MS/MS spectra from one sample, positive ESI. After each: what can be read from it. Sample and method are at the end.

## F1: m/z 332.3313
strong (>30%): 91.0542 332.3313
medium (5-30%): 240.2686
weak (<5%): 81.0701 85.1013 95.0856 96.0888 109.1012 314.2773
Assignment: Benzyl-dimethyl-tetradecylammonium, CCCCCCCCCCCCCC[N+](C)(C)Cc1ccccc1 or a close isomer (C23H42N, [M]+). (p = 0.91). RT = 630 s.
Annotated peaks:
- 91.0542 C7H7+
- 95.0856 C7H11+
- 240.2686 C16H34N+
- 332.3313 C23H42N+ precursor
Possible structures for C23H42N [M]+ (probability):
- Benzyl-dimethyl-tetradecylammonium, CCCCCCCCCCCCCC[N+](C)(C)Cc1ccccc1 0.91
- not listed 0.09

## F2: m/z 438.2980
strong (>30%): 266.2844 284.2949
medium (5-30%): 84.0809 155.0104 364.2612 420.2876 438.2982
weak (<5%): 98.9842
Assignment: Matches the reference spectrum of LPE O-16:1: C21H44NO6P, ion [M+H]+. RT = 624 s.
Annotated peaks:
- 84.0809 C5H10N+
- 98.9842 H4O4P+
- 155.0104 C3H8O5P+
- 266.2844 C18H36N+
- 284.2949 C18H38NO+
- 364.2612 C18H39NO4P+
- 420.2876 C21H43NO5P+
- 438.2982 C21H45NO6P+ precursor

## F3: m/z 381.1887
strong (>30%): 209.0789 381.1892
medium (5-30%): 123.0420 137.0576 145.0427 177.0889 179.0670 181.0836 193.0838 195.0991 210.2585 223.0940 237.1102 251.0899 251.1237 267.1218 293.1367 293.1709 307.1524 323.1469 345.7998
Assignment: Likely formula C18H30O7 ([M+Na]+, ion C18H30NaO7+). (p = 0.93). RT = 699 s.
Annotated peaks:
- 123.0420 C5H8NaO2+
- 137.0576 C6H10NaO2+
- 177.0889 C9H14NaO2+
- 181.0836 C8H14NaO3+
- 193.0838 C9H14NaO3+
- 195.0991 C9H16NaO3+
- 209.0789 C9H14NaO4+
- 223.0940 C10H16NaO4+
- 237.1102 C11H18NaO4+
- 251.0899 C11H16NaO5+
- 267.1218 C14H19O5+
- 293.1367 C14H22NaO5+
- 307.1524 C15H24NaO5+
- 323.1469 C15H24NaO6+
- 381.1892 C18H30NaO7+ precursor

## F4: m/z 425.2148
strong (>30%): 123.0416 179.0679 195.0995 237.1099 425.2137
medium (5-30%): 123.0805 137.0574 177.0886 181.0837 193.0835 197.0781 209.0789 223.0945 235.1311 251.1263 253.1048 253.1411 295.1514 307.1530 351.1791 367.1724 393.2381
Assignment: Likely formula C20H34O8 ([M+Na]+, ion C20H34NaO8+). (p = 0.92). RT = 672 s.
Annotated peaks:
- 123.0416 C5H8NaO2+
- 123.0805 C8H11O+
- 137.0574 C6H10NaO2+
- 177.0886 C9H14NaO2+
- 179.0679 C8H12NaO3+
- 181.0837 C8H14NaO3+
- 193.0835 C9H14NaO3+
- 195.0995 C9H16NaO3+
- 197.0781 C8H14NaO4+
- 209.0789 C9H14NaO4+
- 223.0945 C10H16NaO4+
- 235.1311 C12H20NaO3+
- 237.1099 C11H18NaO4+
- 251.1263 C12H20NaO4+
- 253.1048 C11H18NaO5+
- 253.1411 C12H22NaO4+
- 295.1514 C14H24NaO5+
- 367.1724 C17H28NaO7+
- 425.2137 C20H34NaO8+ precursor

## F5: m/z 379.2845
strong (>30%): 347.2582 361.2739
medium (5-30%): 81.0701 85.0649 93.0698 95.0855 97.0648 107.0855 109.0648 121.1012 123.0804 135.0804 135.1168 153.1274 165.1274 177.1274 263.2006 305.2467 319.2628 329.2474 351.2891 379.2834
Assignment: Composition C23H39O4+; not identified further. (p = 0.93). RT = 658 s.
Annotated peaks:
- 81.0701 C6H9+
- 85.0649 C5H9O+
- 93.0698 C7H9+
- 95.0855 C7H11+
- 97.0648 C6H9O+
- 107.0855 C8H11+
- 109.0648 C7H9O+
- 121.1012 C9H13+
- 123.0804 C8H11O+
- 135.0804 C9H11O+
- 135.1168 C10H15+
- 153.1274 C10H17O+
- 165.1274 C11H17O+
- 177.1274 C12H17O+
- 263.2006 C17H27O2+
- 305.2467 C20H33O2+
- 319.2628 C21H35O2+
- 329.2474 C22H33O2+
- 347.2582 C22H35O3+
- 351.2891 C22H39O3+
- 361.2739 C23H37O3+
- 379.2834 C23H39O4+ precursor

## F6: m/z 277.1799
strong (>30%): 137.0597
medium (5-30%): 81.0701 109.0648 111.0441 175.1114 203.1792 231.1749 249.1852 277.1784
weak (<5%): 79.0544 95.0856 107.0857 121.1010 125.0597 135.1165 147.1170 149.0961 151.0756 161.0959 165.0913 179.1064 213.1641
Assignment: Composition C17H25O3+; not identified further. (p = 1.00). RT = 636 s.
Annotated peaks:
- 81.0701 C6H9+
- 109.0648 C7H9O+
- 111.0441 C6H7O2+
- 135.1165 C10H15+
- 137.0597 C8H9O2+
- 147.1170 C11H15+
- 161.0959 C11H13O+
- 175.1114 C12H15O+
- 203.1792 C15H23+
- 231.1749 C16H23O+
- 249.1852 C16H25O2+
- 277.1784 C17H25O3+ precursor

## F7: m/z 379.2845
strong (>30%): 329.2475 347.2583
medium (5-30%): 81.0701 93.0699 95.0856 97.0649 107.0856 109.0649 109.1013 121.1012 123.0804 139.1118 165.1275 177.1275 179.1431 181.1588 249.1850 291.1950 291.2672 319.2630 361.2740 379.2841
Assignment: Composition C23H39O4+; not identified further. (p = 1.00). RT = 646 s.
Annotated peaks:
- 81.0701 C6H9+
- 93.0699 C7H9+
- 95.0856 C7H11+
- 97.0649 C6H9O+
- 107.0856 C8H11+
- 109.0649 C7H9O+
- 109.1013 C8H13+
- 121.1012 C9H13+
- 123.0804 C8H11O+
- 139.1118 C9H15O+
- 165.1275 C11H17O+
- 177.1275 C12H17O+
- 179.1431 C12H19O+
- 181.1588 C12H21O+
- 249.1850 C16H25O2+
- 291.1950 C18H27O3+
- 319.2630 C21H35O2+
- 329.2475 C22H33O2+
- 347.2583 C22H35O3+
- 361.2740 C23H37O3+
- 379.2841 C23H39O4+ precursor

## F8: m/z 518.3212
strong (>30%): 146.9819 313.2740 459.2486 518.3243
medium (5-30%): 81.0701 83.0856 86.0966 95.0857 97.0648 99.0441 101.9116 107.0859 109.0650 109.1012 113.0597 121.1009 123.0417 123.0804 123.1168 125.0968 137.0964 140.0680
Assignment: [M+Na]+ of LPC 16:0, C24H50NO7P. (p = 0.91). RT = 610 s.
Annotated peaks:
- 81.0701 C6H9+
- 83.0856 C6H11+
- 86.0966 C5H12N+
- 95.0857 C7H11+
- 97.0648 C6H9O+
- 99.0441 C5H7O2+
- 107.0859 C8H11+
- 109.0650 C7H9O+
- 109.1012 C8H13+
- 113.0597 C6H9O2+
- 121.1009 C9H13+
- 123.0417 C5H8NaO2+
- 123.0804 C8H11O+
- 123.1168 C9H15+
- 125.0968 C8H13O+
- 137.0964 C9H13O+
- 140.0680 C5H11NNaO2+
- 146.9819 C2H5NaO4P+
- 313.2740 C19H37O3+
- 459.2486 C21H41NaO7P+
- 518.3243 C24H50NNaO7P+ precursor

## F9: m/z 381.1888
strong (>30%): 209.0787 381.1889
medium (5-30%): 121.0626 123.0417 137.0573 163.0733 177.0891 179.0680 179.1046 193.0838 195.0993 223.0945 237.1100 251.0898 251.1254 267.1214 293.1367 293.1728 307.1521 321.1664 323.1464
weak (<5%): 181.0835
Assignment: Likely formula C18H30O7 ([M+Na]+, ion C18H30NaO7+). (p = 0.96). RT = 713 s.
Annotated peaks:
- 121.0626 C6H10NaO+
- 123.0417 C5H8NaO2+
- 137.0573 C6H10NaO2+
- 163.0733 C8H12NaO2+
- 177.0891 C9H14NaO2+
- 179.0680 C8H12NaO3+
- 179.1046 C9H16NaO2+
- 181.0835 C8H14NaO3+
- 193.0838 C9H14NaO3+
- 195.0993 C9H16NaO3+
- 209.0787 C9H14NaO4+
- 223.0945 C10H16NaO4+
- 237.1100 C11H18NaO4+
- 251.0898 C11H16NaO5+
- 251.1254 C12H20NaO4+
- 267.1214 C12H20NaO5+
- 293.1367 C14H22NaO5+
- 293.1728 C15H26NaO4+
- 307.1521 C15H24NaO5+
- 321.1664 C16H26NaO5+
- 323.1464 C15H24NaO6+
- 381.1889 C18H30NaO7+ precursor

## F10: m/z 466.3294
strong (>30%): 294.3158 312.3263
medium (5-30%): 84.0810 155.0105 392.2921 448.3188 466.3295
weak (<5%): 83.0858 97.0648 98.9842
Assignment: Likely formula C23H48NO6P ([M+H]+, ion C23H49NO6P+). (p = 0.97). RT = 656 s.
Annotated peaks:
- 84.0810 C5H10N+
- 155.0105 C3H8O5P+
- 294.3158 C20H40N+
- 312.3263 C20H42NO+
- 392.2921 C20H43NO4P+
- 448.3188 C23H47NO5P+
- 466.3295 C23H49NO6P+ precursor

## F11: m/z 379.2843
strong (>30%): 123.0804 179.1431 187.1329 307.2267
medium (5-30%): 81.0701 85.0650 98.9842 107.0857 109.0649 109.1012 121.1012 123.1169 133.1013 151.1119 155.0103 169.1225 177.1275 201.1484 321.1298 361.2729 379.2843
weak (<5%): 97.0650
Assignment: Composition C23H39O4+; not identified further. (p = 0.94). RT = 630 s.
Annotated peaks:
- 81.0701 C6H9+
- 85.0650 C5H9O+
- 97.0650 C6H9O+
- 107.0857 C8H11+
- 109.0649 C7H9O+
- 109.1012 C8H13+
- 121.1012 C9H13+
- 123.0804 C8H11O+
- 123.1169 C9H15+
- 133.1013 C10H13+
- 151.1119 C10H15O+
- 169.1225 C10H17O2+
- 177.1275 C12H17O+
- 179.1431 C12H19O+
- 187.1329 C10H19O3+
- 201.1484 C11H21O3+
- 307.2267 C19H31O3+
- 361.2729 C23H37O3+
- 379.2843 C23H39O4+ precursor

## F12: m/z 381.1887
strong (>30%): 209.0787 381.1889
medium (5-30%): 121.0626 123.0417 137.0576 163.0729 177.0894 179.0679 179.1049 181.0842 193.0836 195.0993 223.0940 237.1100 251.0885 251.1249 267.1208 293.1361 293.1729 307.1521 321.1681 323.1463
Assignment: Likely formula C18H30O7 ([M+Na]+, ion C18H30NaO7+). (p = 0.96). RT = 707 s.
Annotated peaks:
- 121.0626 C6H10NaO+
- 123.0417 C5H8NaO2+
- 137.0576 C6H10NaO2+
- 163.0729 C8H12NaO2+
- 177.0894 C9H14NaO2+
- 179.0679 C8H12NaO3+
- 179.1049 C9H16NaO2+
- 181.0842 C8H14NaO3+
- 193.0836 C9H14NaO3+
- 195.0993 C9H16NaO3+
- 209.0787 C9H14NaO4+
- 223.0940 C10H16NaO4+
- 237.1100 C11H18NaO4+
- 251.0885 C11H16NaO5+
- 251.1249 C12H20NaO4+
- 267.1208 C12H20NaO5+
- 293.1361 C14H22NaO5+
- 293.1729 C15H26NaO4+
- 307.1521 C15H24NaO5+
- 321.1681 C16H26NaO5+
- 323.1463 C15H24NaO6+
- 381.1889 C18H30NaO7+ precursor

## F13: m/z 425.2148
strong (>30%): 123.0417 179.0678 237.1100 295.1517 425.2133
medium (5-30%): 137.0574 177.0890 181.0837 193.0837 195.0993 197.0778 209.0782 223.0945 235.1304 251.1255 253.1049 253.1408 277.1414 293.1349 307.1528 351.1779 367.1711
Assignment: Likely formula C20H34O8 ([M+Na]+, ion C20H34NaO8+). (p = 0.93). RT = 711 s.
Annotated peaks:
- 123.0417 C5H8NaO2+
- 137.0574 C6H10NaO2+
- 177.0890 C9H14NaO2+
- 179.0678 C8H12NaO3+
- 181.0837 C8H14NaO3+
- 193.0837 C9H14NaO3+
- 195.0993 C9H16NaO3+
- 197.0778 C8H14NaO4+
- 209.0782 C9H14NaO4+
- 223.0945 C10H16NaO4+
- 235.1304 C12H20NaO3+
- 237.1100 C11H18NaO4+
- 251.1255 C12H20NaO4+
- 253.1049 C11H18NaO5+
- 253.1408 C12H22NaO4+
- 277.1414 C14H22NaO4+
- 295.1517 C14H24NaO5+
- 307.1528 C15H24NaO5+
- 351.1779 C17H28NaO6+
- 425.2133 C20H34NaO8+ precursor

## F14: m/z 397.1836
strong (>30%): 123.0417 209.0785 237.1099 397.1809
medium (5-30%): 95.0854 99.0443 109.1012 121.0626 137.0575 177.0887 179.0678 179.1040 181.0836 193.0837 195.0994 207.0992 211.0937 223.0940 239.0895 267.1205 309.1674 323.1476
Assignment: Likely formula C18H30O8 ([M+Na]+, ion C18H30NaO8+). (p = 0.91). RT = 673 s.
Annotated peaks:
- 95.0854 C7H11+
- 99.0443 C5H7O2+
- 109.1012 C8H13+
- 121.0626 C6H10NaO+
- 123.0417 C5H8NaO2+
- 137.0575 C6H10NaO2+
- 177.0887 C9H14NaO2+
- 179.0678 C8H12NaO3+
- 179.1040 C9H16NaO2+
- 181.0836 C8H14NaO3+
- 193.0837 C9H14NaO3+
- 195.0994 C9H16NaO3+
- 207.0992 C10H16NaO3+
- 209.0785 C9H14NaO4+
- 211.0937 C9H16NaO4+
- 223.0940 C10H16NaO4+
- 237.1099 C11H18NaO4+
- 239.0895 C10H16NaO5+
- 267.1205 C12H20NaO5+
- 309.1674 C15H26NaO5+
- 323.1476 C15H24NaO6+
- 397.1809 C18H30NaO8+ precursor

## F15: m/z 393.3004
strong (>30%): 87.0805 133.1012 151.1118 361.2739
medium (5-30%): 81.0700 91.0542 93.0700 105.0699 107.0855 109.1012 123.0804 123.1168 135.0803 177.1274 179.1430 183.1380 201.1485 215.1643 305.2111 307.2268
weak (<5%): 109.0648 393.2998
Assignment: Composition C24H41O4+; not identified further. (p = 0.94). RT = 684 s.
Annotated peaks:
- 81.0700 C6H9+
- 87.0805 C5H11O+
- 91.0542 C7H7+
- 93.0700 C7H9+
- 105.0699 C8H9+
- 107.0855 C8H11+
- 109.1012 C8H13+
- 123.0804 C8H11O+
- 123.1168 C9H15+
- 133.1012 C10H13+
- 135.0803 C9H11O+
- 151.1118 C10H15O+
- 177.1274 C12H17O+
- 179.1430 C12H19O+
- 183.1380 C11H19O2+
- 201.1485 C11H21O3+
- 215.1643 C12H23O3+
- 305.2111 C19H29O3+
- 307.2268 C19H31O3+
- 361.2739 C23H37O3+
- 393.2998 C24H41O4+ precursor

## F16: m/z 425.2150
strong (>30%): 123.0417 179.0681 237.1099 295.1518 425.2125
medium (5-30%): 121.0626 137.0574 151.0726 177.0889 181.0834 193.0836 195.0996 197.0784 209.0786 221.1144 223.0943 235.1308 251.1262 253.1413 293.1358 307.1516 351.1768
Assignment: Likely formula C20H34O8 ([M+Na]+, ion C20H34NaO8+). (p = 0.93). RT = 705 s.
Annotated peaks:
- 121.0626 C6H10NaO+
- 123.0417 C5H8NaO2+
- 137.0574 C6H10NaO2+
- 151.0726 C7H12NaO2+
- 177.0889 C9H14NaO2+
- 179.0681 C8H12NaO3+
- 181.0834 C8H14NaO3+
- 193.0836 C9H14NaO3+
- 195.0996 C9H16NaO3+
- 197.0784 C8H14NaO4+
- 209.0786 C9H14NaO4+
- 221.1144 C11H18NaO3+
- 223.0943 C10H16NaO4+
- 235.1308 C12H20NaO3+
- 237.1099 C11H18NaO4+
- 251.1262 C12H20NaO4+
- 253.1413 C12H22NaO4+
- 293.1358 C14H22NaO5+
- 295.1518 C14H24NaO5+
- 307.1516 C15H24NaO5+
- 351.1768 C17H28NaO6+
- 425.2125 C20H34NaO8+ precursor

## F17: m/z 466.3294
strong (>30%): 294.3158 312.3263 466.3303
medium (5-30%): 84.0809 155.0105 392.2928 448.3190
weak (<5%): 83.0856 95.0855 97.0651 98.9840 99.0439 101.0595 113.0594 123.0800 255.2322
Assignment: Likely formula C23H48NO6P ([M+H]+, ion C23H49NO6P+). Class: Glycerophospholipids. (p = 0.96). RT = 662 s.
Annotated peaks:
- 84.0809 C5H10N+
- 97.0651 C6H9O+
- 155.0105 C3H8O5P+
- 294.3158 C20H40N+
- 312.3263 C20H42NO+
- 392.2928 C20H43NO4P+
- 448.3190 C23H47NO5P+
- 466.3303 C23H49NO6P+ precursor

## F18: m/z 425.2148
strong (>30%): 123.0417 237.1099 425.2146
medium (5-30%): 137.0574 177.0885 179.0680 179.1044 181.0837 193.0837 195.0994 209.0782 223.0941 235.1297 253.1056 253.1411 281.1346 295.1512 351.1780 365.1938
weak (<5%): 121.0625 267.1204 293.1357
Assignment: Likely formula C20H34O8 ([M+Na]+, ion C20H34NaO8+). (p = 0.93). RT = 649 s.
Annotated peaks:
- 121.0625 C6H10NaO+
- 123.0417 C5H8NaO2+
- 137.0574 C6H10NaO2+
- 177.0885 C9H14NaO2+
- 179.0680 C8H12NaO3+
- 179.1044 C9H16NaO2+
- 181.0837 C8H14NaO3+
- 193.0837 C9H14NaO3+
- 195.0994 C9H16NaO3+
- 209.0782 C9H14NaO4+
- 223.0941 C10H16NaO4+
- 235.1297 C12H20NaO3+
- 237.1099 C11H18NaO4+
- 253.1056 C11H18NaO5+
- 253.1411 C12H22NaO4+
- 267.1204 C12H20NaO5+
- 293.1357 C14H22NaO5+
- 295.1512 C14H24NaO5+
- 351.1780 C17H28NaO6+
- 365.1938 C18H30NaO6+
- 425.2146 C20H34NaO8+ precursor

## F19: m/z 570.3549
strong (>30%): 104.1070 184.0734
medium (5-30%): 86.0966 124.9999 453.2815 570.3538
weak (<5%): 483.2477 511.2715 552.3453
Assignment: Lipid: LPC 22:5 (C30H52NO7P, [M+H]+). RT = 613 s.
Annotated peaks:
- 86.0966 C5H12N+
- 104.1070 C5H14NO+
- 124.9999 C2H6O4P+
- 184.0734 C5H15NO4P+
- 552.3453 C30H51NO6P+
- 570.3538 C30H53NO7P+ precursor

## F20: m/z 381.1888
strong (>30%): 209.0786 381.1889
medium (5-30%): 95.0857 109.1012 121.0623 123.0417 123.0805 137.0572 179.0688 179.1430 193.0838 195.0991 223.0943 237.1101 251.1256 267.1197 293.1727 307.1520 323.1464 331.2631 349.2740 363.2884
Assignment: Likely formula C18H30O7 ([M+Na]+, ion C18H30NaO7+). (p = 0.93). RT = 666 s.
Annotated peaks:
- 95.0857 C7H11+
- 109.1012 C8H13+
- 121.0623 C6H10NaO+
- 123.0417 C5H8NaO2+
- 123.0805 C8H11O+
- 137.0572 C6H10NaO2+
- 179.0688 C8H12NaO3+
- 179.1430 C12H19O+
- 193.0838 C9H14NaO3+
- 195.0991 C9H16NaO3+
- 209.0786 C9H14NaO4+
- 223.0943 C10H16NaO4+
- 237.1101 C11H18NaO4+
- 251.1256 C12H20NaO4+
- 267.1197 C12H20NaO5+
- 293.1727 C15H26NaO4+
- 307.1520 C15H24NaO5+
- 323.1464 C15H24NaO6+
- 381.1889 C18H30NaO7+ precursor

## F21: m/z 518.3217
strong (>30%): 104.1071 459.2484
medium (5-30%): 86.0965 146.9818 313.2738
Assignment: [M+Na]+ of LPC 16:0, C24H50NO7P; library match, given at the level the spectrum supports. Compound class: lysophosphatidylcholine. RT = 616 s.
Annotated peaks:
- 86.0965 C5H12N+
- 104.1071 C5H14NO+
- 146.9818 C2H5NaO4P+
- 313.2738 C19H37O3+
- 459.2484 C21H41NaO7P+

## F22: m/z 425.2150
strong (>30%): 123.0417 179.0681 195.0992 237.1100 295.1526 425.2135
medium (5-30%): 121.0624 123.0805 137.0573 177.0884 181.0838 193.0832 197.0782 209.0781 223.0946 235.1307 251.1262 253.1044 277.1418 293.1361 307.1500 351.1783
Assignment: Likely formula C20H34O8 ([M+Na]+, ion C20H34NaO8+). (p = 0.92). RT = 699 s.
Annotated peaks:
- 121.0624 C6H10NaO+
- 123.0417 C5H8NaO2+
- 123.0805 C8H11O+
- 137.0573 C6H10NaO2+
- 177.0884 C9H14NaO2+
- 179.0681 C8H12NaO3+
- 181.0838 C8H14NaO3+
- 193.0832 C9H14NaO3+
- 195.0992 C9H16NaO3+
- 197.0782 C8H14NaO4+
- 209.0781 C9H14NaO4+
- 223.0946 C10H16NaO4+
- 235.1307 C12H20NaO3+
- 237.1100 C11H18NaO4+
- 251.1262 C12H20NaO4+
- 253.1044 C11H18NaO5+
- 277.1418 C14H22NaO4+
- 293.1361 C14H22NaO5+
- 295.1526 C14H24NaO5+
- 351.1783 C17H28NaO6+
- 425.2135 C20H34NaO8+ precursor

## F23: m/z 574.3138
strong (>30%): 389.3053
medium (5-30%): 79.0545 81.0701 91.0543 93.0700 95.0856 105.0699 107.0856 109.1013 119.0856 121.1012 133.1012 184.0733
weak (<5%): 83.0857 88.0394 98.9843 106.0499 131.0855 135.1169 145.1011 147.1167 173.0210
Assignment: Composition C28H49NO9P+; not identified further. Class: Glycerophospholipids. (p = 0.99). RT = 620 s.
Annotated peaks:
- 79.0545 C6H7+
- 81.0701 C6H9+
- 88.0394 C3H6NO2+
- 91.0543 C7H7+
- 93.0700 C7H9+
- 95.0856 C7H11+
- 105.0699 C8H9+
- 107.0856 C8H11+
- 109.1013 C8H13+
- 119.0856 C9H11+
- 121.1012 C9H13+
- 133.1012 C10H13+
- 135.1169 C10H15+
- 184.0733 C5H15NO4P+
- 389.3053 C25H41O3+

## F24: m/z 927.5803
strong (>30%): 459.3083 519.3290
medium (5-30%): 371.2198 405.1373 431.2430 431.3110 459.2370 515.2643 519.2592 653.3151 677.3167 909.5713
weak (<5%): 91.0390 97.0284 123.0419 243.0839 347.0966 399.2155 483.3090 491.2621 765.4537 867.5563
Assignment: Not annotated. RT = 671 s

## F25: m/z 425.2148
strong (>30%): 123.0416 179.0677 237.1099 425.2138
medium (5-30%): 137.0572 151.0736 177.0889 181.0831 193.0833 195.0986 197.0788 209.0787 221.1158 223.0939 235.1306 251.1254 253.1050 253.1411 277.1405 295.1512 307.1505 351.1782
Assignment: Likely formula C20H34O8 ([M+Na]+, ion C20H34NaO8+). (p = 0.93). RT = 687 s.
Annotated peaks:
- 123.0416 C5H8NaO2+
- 137.0572 C6H10NaO2+
- 151.0736 C7H12NaO2+
- 177.0889 C9H14NaO2+
- 179.0677 C8H12NaO3+
- 181.0831 C8H14NaO3+
- 193.0833 C9H14NaO3+
- 195.0986 C9H16NaO3+
- 197.0788 C8H14NaO4+
- 209.0787 C9H14NaO4+
- 221.1158 C11H18NaO3+
- 223.0939 C10H16NaO4+
- 235.1306 C12H20NaO3+
- 237.1099 C11H18NaO4+
- 251.1254 C12H20NaO4+
- 253.1050 C11H18NaO5+
- 253.1411 C12H22NaO4+
- 277.1405 C14H22NaO4+
- 295.1512 C14H24NaO5+
- 351.1782 C17H28NaO6+
- 425.2138 C20H34NaO8+ precursor

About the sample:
Organism listed for the study: Coral
Acquired on: Q Exactive
Material: whole coral
Data set: Coral Organelles
MassIVE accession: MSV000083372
